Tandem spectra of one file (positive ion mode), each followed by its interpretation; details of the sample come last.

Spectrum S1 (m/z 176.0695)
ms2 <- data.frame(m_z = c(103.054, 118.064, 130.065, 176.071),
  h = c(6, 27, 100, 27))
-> C10H10NO2+; most likely C10H9NO2 as [M+H]+. No structure assigned. (p = 0.98). Eluted at 246 s.
Structure candidates for C10H9NO2 [M+H]+, most likely first: Indole-3-acetic acid, O=C(O)Cc1c[nH]c2ccccc12 (0.10); not listed (0.90)
Peak assignments: 176.071 = precursor; 130.065 = C9H8N+ loss of CH2O2; 118.064 = C8H8N+ loss of C2H2O2; 103.054 = C8H7+ loss of C2H3NO2

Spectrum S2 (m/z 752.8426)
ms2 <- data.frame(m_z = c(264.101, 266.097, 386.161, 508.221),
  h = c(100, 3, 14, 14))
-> No annotation. Eluted at 278 s.

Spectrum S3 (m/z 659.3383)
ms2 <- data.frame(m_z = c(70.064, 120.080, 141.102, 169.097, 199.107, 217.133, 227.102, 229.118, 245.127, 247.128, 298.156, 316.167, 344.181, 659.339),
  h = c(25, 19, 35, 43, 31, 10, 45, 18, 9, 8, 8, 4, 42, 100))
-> Composition C32H47N6O9+; not identified further. Class: Carboxylic acids and derivatives. (p = 1.00). Eluted at 329 s.
Peak assignments: 659.339 = precursor; 245.127 = C14H17N2O2+; 217.133 = C13H17N2O+; 199.107 = C9H15N2O3+; 169.097 = C8H13N2O2+; 141.102 = C7H13N2O+; 120.080 = C8H10N+; 70.064 = C4H8N+

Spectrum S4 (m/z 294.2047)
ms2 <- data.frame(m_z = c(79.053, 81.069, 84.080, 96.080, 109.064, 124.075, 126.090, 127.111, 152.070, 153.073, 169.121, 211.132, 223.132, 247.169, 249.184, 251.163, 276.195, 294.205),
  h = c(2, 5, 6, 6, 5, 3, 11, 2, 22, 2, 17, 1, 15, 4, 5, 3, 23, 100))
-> Composition C17H28NO3+; not identified further. (p = 1.00). Eluted at 464 s.
Peak assignments: 294.205 = precursor; 276.195 = C17H26NO2+ loss of H2O; 251.163 = C15H23O3+ loss of C2H5N; 249.184 = C16H25O2+ loss of CH3NO; 247.169 = C16H23O2+ loss of CH5NO; 223.132 = C13H19O3+ loss of C4H9N; 211.132 = C12H19O3+ loss of C5H9N; 169.121 = C10H17O2+; 152.070 = C8H10NO2+; 127.111 = C8H15O+; 126.090 = C7H12NO+; 124.075 = C7H10NO+; 109.064 = C7H9O+; 96.080 = C6H10N+; 84.080 = C5H10N+; 81.069 = C6H9+; 79.053 = C6H7+

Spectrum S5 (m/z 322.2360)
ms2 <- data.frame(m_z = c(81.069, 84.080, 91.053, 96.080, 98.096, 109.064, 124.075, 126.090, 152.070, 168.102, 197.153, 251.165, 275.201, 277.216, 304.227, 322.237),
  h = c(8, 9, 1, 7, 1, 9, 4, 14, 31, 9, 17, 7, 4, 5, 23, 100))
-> C19H32NO3+; most likely C19H31NO3 as [M+H]+. No structure assigned. (p = 0.73). Eluted at 558 s.
Peak assignments: 322.237 = precursor; 304.227 = C19H30NO2+ loss of H2O; 277.216 = C18H29O2+ loss of CH3NO; 275.201 = C18H27O2+ loss of CH5NO; 197.153 = C12H21O2+; 168.102 = C9H14NO2+; 152.070 = C8H10NO2+; 126.090 = C7H12NO+; 124.075 = C7H10NO+; 109.064 = C7H9O+; 98.096 = C6H12N+; 96.080 = C6H10N+; 91.053 = C7H7+; 84.080 = C5H10N+; 81.069 = C6H9+

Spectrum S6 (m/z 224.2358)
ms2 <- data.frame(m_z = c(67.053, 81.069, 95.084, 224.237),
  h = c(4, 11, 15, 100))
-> Composition C15H30N+; not identified further. (p = 0.99). Eluted at 588 s.
Peak assignments: 224.237 = precursor; 95.084 = C7H11+; 81.069 = C6H9+; 67.053 = C5H7+

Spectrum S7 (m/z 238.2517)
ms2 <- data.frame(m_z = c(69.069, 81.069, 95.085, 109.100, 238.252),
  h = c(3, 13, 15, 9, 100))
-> Composition C16H32N+; not identified further. (p = 1.00). Eluted at 626 s.
Peak assignments: 238.252 = precursor; 109.100 = C8H13+; 95.085 = C7H11+; 81.069 = C6H9+; 69.069 = C5H9+

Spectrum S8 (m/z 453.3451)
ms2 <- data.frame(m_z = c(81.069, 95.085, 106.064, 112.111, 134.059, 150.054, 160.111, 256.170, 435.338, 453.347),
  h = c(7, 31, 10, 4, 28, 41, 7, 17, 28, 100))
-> Composition C29H45N2O2+; not identified further. (p = 0.98). Eluted at 644 s.
Peak assignments: 453.347 = precursor; 435.338 = C29H43N2O+ loss of H2O; 256.170 = C17H22NO+; 160.111 = C11H14N+; 150.054 = C8H8NO2+; 134.059 = C8H8NO+; 112.111 = C7H14N+; 106.064 = C7H8N+; 95.085 = C7H11+; 81.069 = C6H9+

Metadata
Organism or sample type: Burkholderia multivorans
MS platform: impact II
Preparation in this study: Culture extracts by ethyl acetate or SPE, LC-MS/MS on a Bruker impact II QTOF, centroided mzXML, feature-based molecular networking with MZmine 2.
Run details: medium: LB; time: 48 h; strain: ATCC17616; extract: ethyl acetate
Project: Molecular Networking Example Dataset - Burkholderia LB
Tags: Burkholderia, ornibactin
Repository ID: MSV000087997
